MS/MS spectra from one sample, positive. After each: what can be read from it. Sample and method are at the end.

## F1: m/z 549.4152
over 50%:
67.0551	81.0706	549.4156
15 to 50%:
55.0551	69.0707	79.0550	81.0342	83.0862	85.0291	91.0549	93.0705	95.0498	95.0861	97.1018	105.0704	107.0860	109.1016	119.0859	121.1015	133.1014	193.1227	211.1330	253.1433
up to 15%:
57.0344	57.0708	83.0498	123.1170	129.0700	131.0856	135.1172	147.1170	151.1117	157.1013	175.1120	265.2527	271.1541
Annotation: Ion formula C33H57O6+; adduct and structure open. Likely class: Glycerolipids. Confidence 0.98. CE 27.5.
Fragment ions: 55.0551 C4H7+; 57.0344 C3H5O+; 57.0708 C4H9+; 67.0551 C5H7+; 69.0707 C5H9+; 79.0550 C6H7+; 81.0342 C5H5O+; 81.0706 C6H9+; 83.0498 C5H7O+; 83.0862 C6H11+; 85.0291 C4H5O2+; 91.0549 C7H7+; 93.0705 C7H9+; 95.0498 C6H7O+; 95.0861 C7H11+; 97.1018 C7H13+; 105.0704 C8H9+; 107.0860 C8H11+; 109.1016 C8H13+; 119.0859 C9H11+; 121.1015 C9H13+; 123.1170 C9H15+; 129.0700 C10H9+; 131.0856 C10H11+; 133.1014 C10H13+; 135.1172 C10H15+; 147.1170 C11H15+; 151.1117 C10H15O+; 157.1013 C12H13+; 175.1120 C12H15O+; 193.1227 C12H17O2+; 211.1330 C12H19O3+; 253.1433 C14H21O4+; 265.2527 C18H33O+; 271.1541 C14H23O5+; 549.4156 C33H57O6+ (precursor)

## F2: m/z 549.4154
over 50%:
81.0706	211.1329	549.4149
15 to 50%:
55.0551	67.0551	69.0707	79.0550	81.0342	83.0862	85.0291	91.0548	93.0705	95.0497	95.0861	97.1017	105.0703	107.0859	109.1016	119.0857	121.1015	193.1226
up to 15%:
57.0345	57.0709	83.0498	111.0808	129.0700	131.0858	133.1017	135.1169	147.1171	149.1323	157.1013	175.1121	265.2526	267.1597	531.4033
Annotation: Ion formula C33H57O6+; adduct and structure open. Confidence 0.98. CE 27.5.
Fragment ions: 55.0551 C4H7+; 57.0345 C3H5O+; 57.0709 C4H9+; 67.0551 C5H7+; 69.0707 C5H9+; 79.0550 C6H7+; 81.0342 C5H5O+; 81.0706 C6H9+; 83.0498 C5H7O+; 83.0862 C6H11+; 85.0291 C4H5O2+; 91.0548 C7H7+; 93.0705 C7H9+; 95.0497 C6H7O+; 95.0861 C7H11+; 97.1017 C7H13+; 105.0703 C8H9+; 107.0859 C8H11+; 109.1016 C8H13+; 111.0808 C7H11O+; 119.0857 C9H11+; 121.1015 C9H13+; 129.0700 C10H9+; 131.0858 C10H11+; 133.1017 C10H13+; 135.1169 C10H15+; 147.1171 C11H15+; 149.1323 C11H17+; 157.1013 C12H13+; 175.1121 C12H15O+; 193.1226 C12H17O2+; 211.1329 C12H19O3+; 265.2526 C18H33O+; 267.1597 C15H23O4+; 549.4149 C33H57O6+ (precursor)

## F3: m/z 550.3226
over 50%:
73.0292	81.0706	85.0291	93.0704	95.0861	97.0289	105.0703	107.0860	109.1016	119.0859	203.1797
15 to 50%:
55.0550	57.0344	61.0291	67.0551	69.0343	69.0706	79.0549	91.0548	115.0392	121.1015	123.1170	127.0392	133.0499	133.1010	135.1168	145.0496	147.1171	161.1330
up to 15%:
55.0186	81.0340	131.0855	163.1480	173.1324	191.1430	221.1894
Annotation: C26H48NO11+; most likely C26H44O11 as [M+NH4]+. No structure assigned. Likely class: Prenol lipids. Confidence 0.97. CE 27.5.
Fragment ions: 55.0186 C3H3O+; 55.0550 C4H7+; 57.0344 C3H5O+; 61.0291 C2H5O2+; 67.0551 C5H7+; 69.0343 C4H5O+; 69.0706 C5H9+; 73.0292 C3H5O2+; 79.0549 C6H7+; 81.0340 C5H5O+; 81.0706 C6H9+; 85.0291 C4H5O2+; 91.0548 C7H7+; 93.0704 C7H9+; 95.0861 C7H11+; 97.0289 C5H5O2+; 105.0703 C8H9+; 107.0860 C8H11+; 109.1016 C8H13+; 115.0392 C5H7O3+; 119.0859 C9H11+; 121.1015 C9H13+; 123.1170 C9H15+; 127.0392 C6H7O3+; 131.0855 C10H11+; 133.0499 C5H9O4+; 133.1010 C10H13+; 135.1168 C10H15+; 145.0496 C6H9O4+; 147.1171 C11H15+; 161.1330 C12H17+; 163.1480 C12H19+; 173.1324 C13H17+; 191.1430 C13H19O+; 203.1797 C15H23+

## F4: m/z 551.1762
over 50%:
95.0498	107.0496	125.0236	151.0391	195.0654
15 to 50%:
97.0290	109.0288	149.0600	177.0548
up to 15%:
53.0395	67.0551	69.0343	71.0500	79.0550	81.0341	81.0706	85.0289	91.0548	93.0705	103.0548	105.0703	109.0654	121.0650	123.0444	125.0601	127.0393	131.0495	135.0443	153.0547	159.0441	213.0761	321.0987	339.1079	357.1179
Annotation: Ion formula C26H31O13+; adduct and structure open. Confidence 0.99. CE 27.5.
Fragment ions: 53.0395 C4H5+; 69.0343 C4H5O+; 79.0550 C6H7+; 81.0341 C5H5O+; 85.0289 C4H5O2+; 91.0548 C7H7+; 93.0705 C7H9+; 95.0498 C6H7O+; 97.0290 C5H5O2+; 103.0548 C8H7+; 107.0496 C7H7O+; 109.0288 C6H5O2+; 109.0654 C7H9O+; 121.0650 C8H9O+; 123.0444 C7H7O2+; 125.0236 C6H5O3+; 127.0393 C6H7O3+; 131.0495 C9H7O+; 135.0443 C8H7O2+; 149.0600 C9H9O2+; 151.0391 C8H7O3+; 153.0547 C8H9O3+; 177.0548 C10H9O3+; 195.0654 C10H11O4+; 213.0761 C10H13O5+; 339.1079 C16H19O8+; 357.1179 C16H21O9+

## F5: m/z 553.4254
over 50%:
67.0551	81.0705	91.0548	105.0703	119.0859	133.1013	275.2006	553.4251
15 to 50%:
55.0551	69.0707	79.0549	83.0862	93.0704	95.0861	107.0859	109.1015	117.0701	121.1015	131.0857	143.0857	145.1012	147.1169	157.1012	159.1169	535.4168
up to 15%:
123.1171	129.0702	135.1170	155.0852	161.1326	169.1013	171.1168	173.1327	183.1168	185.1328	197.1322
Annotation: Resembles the [M+H]+ spectrum of Panaxatriol (CC1(C)CCCC(C)(C2CCC3(C)C2C(O)CC2C4(C)CCC(O)C(C)(C)C4C(O)CC23C)O1, m/z 477.3938); the precursor differs by +C6H4. Likely C36H56O4, observed as [M+H]+. The link is tentative. CE 27.5.
Fragment ions: 55.0551 C4H7+; 67.0551 C5H7+; 69.0707 C5H9+; 79.0549 C6H7+; 81.0705 C6H9+; 83.0862 C6H11+; 91.0548 C7H7+; 93.0704 C7H9+; 95.0861 C7H11+; 105.0703 C8H9+; 107.0859 C8H11+; 109.1015 C8H13+; 117.0701 C9H9+; 119.0859 C9H11+; 121.1015 C9H13+; 123.1171 C9H15+; 131.0857 C10H11+; 133.1013 C10H13+; 135.1170 C10H15+; 143.0857 C11H11+; 145.1012 C11H13+; 147.1169 C11H15+; 155.0852 C12H11+; 157.1012 C12H13+; 159.1169 C12H15+; 161.1326 C12H17+; 169.1013 C13H13+; 171.1168 C13H15+; 173.1327 C13H17+; 183.1168 C14H15+; 185.1328 C14H17+; 197.1322 C15H17+; 553.4251 C36H57O4+ (precursor)

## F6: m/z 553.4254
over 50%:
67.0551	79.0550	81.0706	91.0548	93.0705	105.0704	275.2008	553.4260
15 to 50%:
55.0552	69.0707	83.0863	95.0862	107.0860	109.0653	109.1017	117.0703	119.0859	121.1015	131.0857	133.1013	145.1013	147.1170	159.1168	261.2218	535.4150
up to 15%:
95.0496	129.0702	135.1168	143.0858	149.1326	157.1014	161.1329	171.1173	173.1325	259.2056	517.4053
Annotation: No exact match. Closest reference: DG 36:6 ([M+H-H2O]+ 595.4721), shifted by -42.0470 (-C3H6). That gives C36H57O4+. Treat the relationship as a lead only. CE 27.5.
Fragment ions: 55.0552 C4H7+; 67.0551 C5H7+; 69.0707 C5H9+; 79.0550 C6H7+; 81.0706 C6H9+; 83.0863 C6H11+; 91.0548 C7H7+; 93.0705 C7H9+; 95.0496 C6H7O+; 95.0862 C7H11+; 105.0704 C8H9+; 107.0860 C8H11+; 109.1017 C8H13+; 117.0703 C9H9+; 119.0859 C9H11+; 121.1015 C9H13+; 129.0702 C10H9+; 131.0857 C10H11+; 133.1013 C10H13+; 135.1168 C10H15+; 143.0858 C11H11+; 145.1013 C11H13+; 147.1170 C11H15+; 149.1326 C11H17+; 159.1168 C12H15+; 161.1329 C12H17+; 171.1173 C13H15+; 173.1325 C13H17+; 261.2218 C18H29O+; 275.2008 C18H27O2+; 553.4260 C36H57O4+ (precursor)

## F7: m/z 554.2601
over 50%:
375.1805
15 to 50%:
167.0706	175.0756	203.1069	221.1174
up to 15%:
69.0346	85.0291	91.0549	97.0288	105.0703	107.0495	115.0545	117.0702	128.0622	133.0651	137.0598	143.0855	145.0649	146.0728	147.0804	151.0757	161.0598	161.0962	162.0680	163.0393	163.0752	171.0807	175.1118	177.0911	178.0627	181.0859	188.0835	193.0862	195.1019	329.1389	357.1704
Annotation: C27H40NO11+; most likely C27H36O11 as [M+NH4]+. No structure assigned. Confidence 1.00. CE 27.5.
Fragment ions: 85.0291 C4H5O2+; 91.0549 C7H7+; 105.0703 C8H9+; 107.0495 C7H7O+; 115.0545 C9H7+; 117.0702 C9H9+; 133.0651 C9H9O+; 137.0598 C8H9O2+; 143.0855 C11H11+; 145.0649 C10H9O+; 151.0757 C9H11O2+; 161.0598 C10H9O2+; 163.0393 C9H7O3+; 163.0752 C10H11O2+; 167.0706 C9H11O3+; 171.0807 C12H11O+; 175.0756 C11H11O2+; 175.1118 C12H15O+; 177.0911 C11H13O2+; 181.0859 C10H13O3+; 193.0862 C11H13O3+; 195.1019 C11H15O3+; 203.1069 C13H15O2+; 221.1174 C13H17O3+; 329.1389 C19H21O5+; 375.1805 C21H27O6+

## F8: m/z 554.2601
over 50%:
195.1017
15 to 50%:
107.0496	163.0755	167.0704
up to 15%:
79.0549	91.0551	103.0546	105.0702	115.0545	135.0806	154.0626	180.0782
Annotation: C27H40NO11+; most likely C27H36O11 as [M+NH4]+. No structure assigned. Confidence 0.96. CE 27.5.
Fragment ions: 105.0702 C8H9+; 107.0496 C7H7O+; 135.0806 C9H11O+; 163.0755 C10H11O2+; 167.0704 C9H11O3+; 195.1017 C11H15O3+

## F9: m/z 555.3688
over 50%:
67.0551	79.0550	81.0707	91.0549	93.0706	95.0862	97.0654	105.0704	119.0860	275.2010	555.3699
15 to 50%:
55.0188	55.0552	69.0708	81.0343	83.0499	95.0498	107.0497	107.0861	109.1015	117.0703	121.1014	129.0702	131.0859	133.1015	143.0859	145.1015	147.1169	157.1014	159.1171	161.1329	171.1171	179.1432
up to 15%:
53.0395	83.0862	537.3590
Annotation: Ion formula C34H51O6+; adduct and structure open. Confidence 0.98. CE 27.5.
Fragment ions: 53.0395 C4H5+; 55.0188 C3H3O+; 55.0552 C4H7+; 67.0551 C5H7+; 69.0708 C5H9+; 79.0550 C6H7+; 81.0343 C5H5O+; 81.0707 C6H9+; 83.0499 C5H7O+; 83.0862 C6H11+; 91.0549 C7H7+; 93.0706 C7H9+; 95.0498 C6H7O+; 95.0862 C7H11+; 97.0654 C6H9O+; 105.0704 C8H9+; 107.0497 C7H7O+; 107.0861 C8H11+; 109.1015 C8H13+; 117.0703 C9H9+; 119.0860 C9H11+; 121.1014 C9H13+; 129.0702 C10H9+; 131.0859 C10H11+; 133.1015 C10H13+; 143.0859 C11H11+; 145.1015 C11H13+; 147.1169 C11H15+; 157.1014 C12H13+; 159.1171 C12H15+; 161.1329 C12H17+; 171.1171 C13H15+; 179.1432 C12H19O+; 275.2010 C18H27O2+; 537.3590 C34H49O5+ (loss of H2O); 555.3699 C34H51O6+ (precursor)

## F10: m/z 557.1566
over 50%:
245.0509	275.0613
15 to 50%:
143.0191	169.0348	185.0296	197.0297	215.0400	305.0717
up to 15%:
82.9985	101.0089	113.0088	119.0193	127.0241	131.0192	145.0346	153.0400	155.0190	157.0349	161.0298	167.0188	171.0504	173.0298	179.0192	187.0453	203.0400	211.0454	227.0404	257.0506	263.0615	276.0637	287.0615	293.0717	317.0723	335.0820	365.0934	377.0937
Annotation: Unassigned. CE 27.5.

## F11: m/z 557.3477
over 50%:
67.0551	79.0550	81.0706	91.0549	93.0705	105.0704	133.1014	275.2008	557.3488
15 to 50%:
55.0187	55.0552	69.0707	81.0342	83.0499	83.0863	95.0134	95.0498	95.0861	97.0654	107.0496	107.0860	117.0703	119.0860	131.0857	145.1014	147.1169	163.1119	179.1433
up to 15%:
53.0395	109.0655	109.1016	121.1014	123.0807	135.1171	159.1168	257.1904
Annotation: Ion formula C33H49O7+; adduct and structure open. Confidence 0.97. CE 27.5.
Fragment ions: 53.0395 C4H5+; 55.0187 C3H3O+; 55.0552 C4H7+; 67.0551 C5H7+; 69.0707 C5H9+; 79.0550 C6H7+; 81.0342 C5H5O+; 81.0706 C6H9+; 83.0499 C5H7O+; 83.0863 C6H11+; 91.0549 C7H7+; 93.0705 C7H9+; 95.0134 C5H3O2+; 95.0498 C6H7O+; 95.0861 C7H11+; 97.0654 C6H9O+; 105.0704 C8H9+; 107.0496 C7H7O+; 107.0860 C8H11+; 109.0655 C7H9O+; 109.1016 C8H13+; 117.0703 C9H9+; 119.0860 C9H11+; 121.1014 C9H13+; 123.0807 C8H11O+; 131.0857 C10H11+; 133.1014 C10H13+; 135.1171 C10H15+; 145.1014 C11H13+; 147.1169 C11H15+; 159.1168 C12H15+; 163.1119 C11H15O+; 179.1433 C12H19O+; 257.1904 C18H25O+; 275.2008 C18H27O2+; 557.3488 C33H49O7+ (precursor)

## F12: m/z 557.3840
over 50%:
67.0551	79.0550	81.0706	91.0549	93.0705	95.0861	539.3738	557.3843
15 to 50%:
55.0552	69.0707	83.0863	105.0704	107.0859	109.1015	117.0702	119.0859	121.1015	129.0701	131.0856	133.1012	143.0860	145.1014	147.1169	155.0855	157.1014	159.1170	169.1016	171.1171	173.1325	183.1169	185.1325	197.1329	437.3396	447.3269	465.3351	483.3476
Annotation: Ion formula C34H53O6+; adduct and structure open. Confidence 1.00. CE 27.5.
Fragment ions: 55.0552 C4H7+; 67.0551 C5H7+; 69.0707 C5H9+; 79.0550 C6H7+; 81.0706 C6H9+; 83.0863 C6H11+; 91.0549 C7H7+; 93.0705 C7H9+; 95.0861 C7H11+; 105.0704 C8H9+; 107.0859 C8H11+; 109.1015 C8H13+; 117.0702 C9H9+; 119.0859 C9H11+; 121.1015 C9H13+; 129.0701 C10H9+; 131.0856 C10H11+; 133.1012 C10H13+; 143.0860 C11H11+; 145.1014 C11H13+; 147.1169 C11H15+; 155.0855 C12H11+; 157.1014 C12H13+; 159.1170 C12H15+; 169.1016 C13H13+; 171.1171 C13H15+; 173.1325 C13H17+; 183.1169 C14H15+; 185.1325 C14H17+; 197.1329 C15H17+; 447.3269 C31H43O2+; 483.3476 C31H47O4+ (loss of C3H6O2); 539.3738 C34H51O5+ (loss of H2O); 557.3843 C34H53O6+ (precursor)

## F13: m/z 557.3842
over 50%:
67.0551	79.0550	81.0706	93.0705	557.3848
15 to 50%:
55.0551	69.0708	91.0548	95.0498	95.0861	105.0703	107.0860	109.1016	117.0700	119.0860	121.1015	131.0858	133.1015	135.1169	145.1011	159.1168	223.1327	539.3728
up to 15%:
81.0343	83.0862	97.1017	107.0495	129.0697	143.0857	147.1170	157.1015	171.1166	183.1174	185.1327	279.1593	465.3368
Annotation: Ion formula C34H53O6+; adduct and structure open. Confidence 1.00. CE 27.5.
Fragment ions: 55.0551 C4H7+; 67.0551 C5H7+; 69.0708 C5H9+; 79.0550 C6H7+; 81.0343 C5H5O+; 81.0706 C6H9+; 83.0862 C6H11+; 91.0548 C7H7+; 93.0705 C7H9+; 95.0498 C6H7O+; 95.0861 C7H11+; 97.1017 C7H13+; 105.0703 C8H9+; 107.0495 C7H7O+; 107.0860 C8H11+; 109.1016 C8H13+; 117.0700 C9H9+; 119.0860 C9H11+; 121.1015 C9H13+; 129.0697 C10H9+; 131.0858 C10H11+; 133.1015 C10H13+; 135.1169 C10H15+; 143.0857 C11H11+; 145.1011 C11H13+; 147.1170 C11H15+; 157.1015 C12H13+; 159.1168 C12H15+; 171.1166 C13H15+; 183.1174 C14H15+; 185.1327 C14H17+; 223.1327 C13H19O3+; 279.1593 C16H23O4+; 465.3368 C31H45O3+ (loss of C3H8O3); 539.3728 C34H51O5+ (loss of H2O); 557.3848 C34H53O6+ (precursor)

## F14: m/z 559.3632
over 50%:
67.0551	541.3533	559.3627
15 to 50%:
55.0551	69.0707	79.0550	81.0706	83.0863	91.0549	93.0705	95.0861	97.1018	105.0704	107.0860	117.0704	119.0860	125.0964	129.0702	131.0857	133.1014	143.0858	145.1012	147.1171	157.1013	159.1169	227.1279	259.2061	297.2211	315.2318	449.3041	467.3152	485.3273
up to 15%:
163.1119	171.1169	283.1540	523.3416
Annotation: Ion formula C33H51O7+; adduct and structure open. Confidence 0.95. CE 27.5.
Fragment ions: 55.0551 C4H7+; 67.0551 C5H7+; 69.0707 C5H9+; 79.0550 C6H7+; 81.0706 C6H9+; 83.0863 C6H11+; 91.0549 C7H7+; 93.0705 C7H9+; 95.0861 C7H11+; 97.1018 C7H13+; 105.0704 C8H9+; 107.0860 C8H11+; 117.0704 C9H9+; 119.0860 C9H11+; 125.0964 C8H13O+; 129.0702 C10H9+; 131.0857 C10H11+; 133.1014 C10H13+; 143.0858 C11H11+; 145.1012 C11H13+; 147.1171 C11H15+; 157.1013 C12H13+; 159.1169 C12H15+; 163.1119 C11H15O+; 171.1169 C13H15+; 227.1279 C12H19O4+; 259.2061 C18H27O+; 283.1540 C15H23O5+; 297.2211 C21H29O+; 315.2318 C21H31O2+; 467.3152 C30H43O4+ (loss of C3H8O3); 485.3273 C30H45O5+ (loss of C3H6O2); 523.3416 C33H47O5+ (loss of 2 H2O); 541.3533 C33H49O6+ (loss of H2O); 559.3627 C33H51O7+ (precursor)

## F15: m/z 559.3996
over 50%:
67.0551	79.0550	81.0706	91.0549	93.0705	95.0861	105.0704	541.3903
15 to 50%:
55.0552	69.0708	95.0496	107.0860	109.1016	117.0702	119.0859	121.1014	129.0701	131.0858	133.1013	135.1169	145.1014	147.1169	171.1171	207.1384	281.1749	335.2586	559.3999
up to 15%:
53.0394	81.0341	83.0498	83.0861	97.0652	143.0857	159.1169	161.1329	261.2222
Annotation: Ion formula probably C34H55O6+. Confidence 0.81. CE 27.5.
Fragment ions: 53.0394 C4H5+; 55.0552 C4H7+; 67.0551 C5H7+; 69.0708 C5H9+; 79.0550 C6H7+; 81.0341 C5H5O+; 81.0706 C6H9+; 83.0498 C5H7O+; 83.0861 C6H11+; 91.0549 C7H7+; 93.0705 C7H9+; 95.0496 C6H7O+; 95.0861 C7H11+; 97.0652 C6H9O+; 105.0704 C8H9+; 107.0860 C8H11+; 109.1016 C8H13+; 117.0702 C9H9+; 119.0859 C9H11+; 121.1014 C9H13+; 129.0701 C10H9+; 131.0858 C10H11+; 133.1013 C10H13+; 135.1169 C10H15+; 143.0857 C11H11+; 145.1014 C11H13+; 147.1169 C11H15+; 159.1169 C12H15+; 161.1329 C12H17+; 171.1171 C13H15+; 207.1384 C13H19O2+; 261.2222 C18H29O+; 281.1749 C16H25O4+; 335.2586 C21H35O3+; 541.3903 C34H53O5+ (loss of H2O); 559.3999 C34H55O6+ (precursor)

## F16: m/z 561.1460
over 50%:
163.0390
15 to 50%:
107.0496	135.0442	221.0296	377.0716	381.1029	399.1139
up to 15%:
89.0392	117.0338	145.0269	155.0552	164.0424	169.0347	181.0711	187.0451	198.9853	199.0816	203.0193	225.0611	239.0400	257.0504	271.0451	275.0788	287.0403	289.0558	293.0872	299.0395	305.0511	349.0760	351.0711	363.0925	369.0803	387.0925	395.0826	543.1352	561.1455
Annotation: Ion formula C23H29O16+; adduct and structure open. Confidence 0.90. CE 27.5.
Fragment ions: 89.0392 C7H5+; 107.0496 C7H7O+; 117.0338 C8H5O+; 135.0442 C8H7O2+; 155.0552 C4H11O6+; 163.0390 C9H7O3+; 169.0347 C4H9O7+; 181.0711 C6H13O6+; 187.0451 C4H11O8+; 221.0296 C7H9O8+; 239.0400 C7H11O9+; 257.0504 C7H13O10+; 271.0451 C11H11O8+; 289.0558 C11H13O9+; 293.0872 C11H17O9+; 377.0716 C14H17O12+; 381.1029 C14H21O12+; 387.0925 C16H19O11+; 395.0826 C14H19O13+; 399.1139 C14H23O13+; 543.1352 C23H27O15+ (loss of H2O); 561.1455 C23H29O16+ (precursor)

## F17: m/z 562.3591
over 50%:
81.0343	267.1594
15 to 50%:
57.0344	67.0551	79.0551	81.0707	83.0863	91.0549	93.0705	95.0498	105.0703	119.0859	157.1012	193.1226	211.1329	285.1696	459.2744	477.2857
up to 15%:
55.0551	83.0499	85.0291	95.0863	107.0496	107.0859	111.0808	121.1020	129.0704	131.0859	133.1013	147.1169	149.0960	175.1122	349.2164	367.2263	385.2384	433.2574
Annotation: C28H52NO10+; most likely C28H48O10 as [M+NH4]+. No structure assigned. Confidence 0.98. CE 27.5.
Fragment ions: 55.0551 C4H7+; 57.0344 C3H5O+; 67.0551 C5H7+; 79.0551 C6H7+; 81.0343 C5H5O+; 81.0707 C6H9+; 83.0499 C5H7O+; 83.0863 C6H11+; 85.0291 C4H5O2+; 91.0549 C7H7+; 93.0705 C7H9+; 95.0498 C6H7O+; 95.0863 C7H11+; 105.0703 C8H9+; 107.0496 C7H7O+; 107.0859 C8H11+; 111.0808 C7H11O+; 119.0859 C9H11+; 121.1020 C9H13+; 129.0704 C10H9+; 131.0859 C10H11+; 133.1013 C10H13+; 147.1169 C11H15+; 149.0960 C10H13O+; 157.1012 C12H13+; 175.1122 C12H15O+; 193.1226 C12H17O2+; 211.1329 C12H19O3+; 267.1594 C15H23O4+; 285.1696 C15H25O5+; 459.2744 C27H39O6+; 477.2857 C27H41O7+ (loss of CH11NO3)

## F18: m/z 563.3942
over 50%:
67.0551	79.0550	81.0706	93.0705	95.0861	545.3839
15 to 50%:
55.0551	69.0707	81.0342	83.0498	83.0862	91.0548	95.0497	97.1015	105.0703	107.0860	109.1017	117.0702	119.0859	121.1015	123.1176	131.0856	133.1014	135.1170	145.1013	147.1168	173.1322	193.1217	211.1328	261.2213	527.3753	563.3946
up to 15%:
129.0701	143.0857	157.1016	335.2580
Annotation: Ion formula C33H55O7+; adduct and structure open. Confidence 0.96. CE 27.5.
Fragment ions: 55.0551 C4H7+; 67.0551 C5H7+; 69.0707 C5H9+; 79.0550 C6H7+; 81.0342 C5H5O+; 81.0706 C6H9+; 83.0498 C5H7O+; 83.0862 C6H11+; 91.0548 C7H7+; 93.0705 C7H9+; 95.0497 C6H7O+; 95.0861 C7H11+; 97.1015 C7H13+; 105.0703 C8H9+; 107.0860 C8H11+; 109.1017 C8H13+; 117.0702 C9H9+; 119.0859 C9H11+; 121.1015 C9H13+; 123.1176 C9H15+; 129.0701 C10H9+; 131.0856 C10H11+; 133.1014 C10H13+; 135.1170 C10H15+; 143.0857 C11H11+; 145.1013 C11H13+; 147.1168 C11H15+; 157.1016 C12H13+; 173.1322 C13H17+; 193.1217 C12H17O2+; 211.1328 C12H19O3+; 261.2213 C18H29O+; 335.2580 C21H35O3+; 527.3753 C33H51O5+ (loss of 2 H2O); 545.3839 C33H53O6+ (loss of H2O); 563.3946 C33H55O7+ (precursor)

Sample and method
Organism listed for the study: Nyssa sinensis
Acquired on: Q Exactive
Project: Reference metabolome of Nyssa sinensis, several tissues, redundant spectra removed
